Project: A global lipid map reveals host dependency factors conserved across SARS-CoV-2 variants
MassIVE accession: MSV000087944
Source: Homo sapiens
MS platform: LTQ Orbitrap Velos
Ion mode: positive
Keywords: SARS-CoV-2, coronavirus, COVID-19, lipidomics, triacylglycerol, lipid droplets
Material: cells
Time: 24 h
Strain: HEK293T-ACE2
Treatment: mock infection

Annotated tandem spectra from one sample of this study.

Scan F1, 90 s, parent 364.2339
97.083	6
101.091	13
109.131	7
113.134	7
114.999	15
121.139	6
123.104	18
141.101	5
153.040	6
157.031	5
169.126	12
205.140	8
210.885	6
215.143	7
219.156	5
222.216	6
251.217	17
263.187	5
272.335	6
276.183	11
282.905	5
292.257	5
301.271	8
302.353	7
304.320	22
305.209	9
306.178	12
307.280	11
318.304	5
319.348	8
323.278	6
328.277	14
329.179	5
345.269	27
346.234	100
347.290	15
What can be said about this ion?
No annotation.

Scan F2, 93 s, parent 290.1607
107.862	5
109.014	6	C2H5O5+ (loss of C11H19NO)
109.065	11	C7H9O+ (loss of C6H15NO5)
118.020	6
127.076	23	C7H11O2+ (loss of C6H13NO4)
139.112	6	C9H15O+ (loss of C4H9NO5)
167.106	10
169.087	100	C9H13O3+ (loss of C4H11NO3)
185.118	16	C10H17O3+ (loss of C3H7NO3)
227.129	42	C12H19O4+ (loss of CH5NO2)
232.132	6
268.196	7
272.167	14
273.134	13	C13H21O6+ (loss of NH3)
What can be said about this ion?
The ion is C13H24NO6+. Confidence 0.99.

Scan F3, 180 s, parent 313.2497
138.128	4	C9H16N+ (loss of C8H17NO3)
252.197	87	C15H26NO2+ (loss of C2H7NO)
268.192	16	C15H26NO3+ (loss of C2H7N)
313.250	100	C17H33N2O3+ precursor
Annotation?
Best formula C17H32N2O3 as [M+H]+; not identified further.

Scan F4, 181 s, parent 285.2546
254.213	62	C15H28NO2+ (loss of CH5N)
268.229	13	C16H30NO2+ (loss of NH3)
285.255	100	C16H33N2O2+ precursor
Which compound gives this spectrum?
The ion is C16H33N2O2+. Confidence 0.99.

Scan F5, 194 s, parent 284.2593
133.065	2
151.076	1
238.217	1	C15H28NO+ (loss of C2H6O)
253.200	1
266.249	6	C17H32NO+ (loss of H2O)
284.260	100	C17H34NO2+ precursor
Identity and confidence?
The ion is C17H34NO2+. Confidence 0.99.
Candidates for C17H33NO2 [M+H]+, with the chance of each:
Prosafrinine, CCC(=O)CCCCCCCCC1CCC(O)C(C)N1: 0.06
C=CCCCCCCCCCNCCCCCC(=O)O (in silico): 0.06
CC(=O)CCCCCCCCCC1CCC(O)C(C)N1 (in silico): 0.03
something else: 0.85

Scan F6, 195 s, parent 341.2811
280.228	85	C17H30NO2+ (loss of C2H7NO)
296.223	22	C17H30NO3+ (loss of C2H7N)
341.281	100	C19H37N2O3+ precursor
Annotation?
Best ion formula, uncertain: C19H37N2O3+. Confidence 0.78.

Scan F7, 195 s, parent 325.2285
91.054	39	C7H7+
142.939	4
233.166	81	C14H21N2O+ (loss of C7H8)
325.229	100	C21H29N2O+ precursor
What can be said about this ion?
The ion is C21H29N2O+. Confidence 0.99.

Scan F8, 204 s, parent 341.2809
278.212	4	C17H28NO2+ (loss of C2H9NO)
280.228	83	C17H30NO2+ (loss of C2H7NO)
296.223	23	C17H30NO3+ (loss of C2H7N)
341.281	100	C19H37N2O3+ precursor
What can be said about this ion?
Best ion formula, uncertain: C19H37N2O3+. Confidence 0.78.
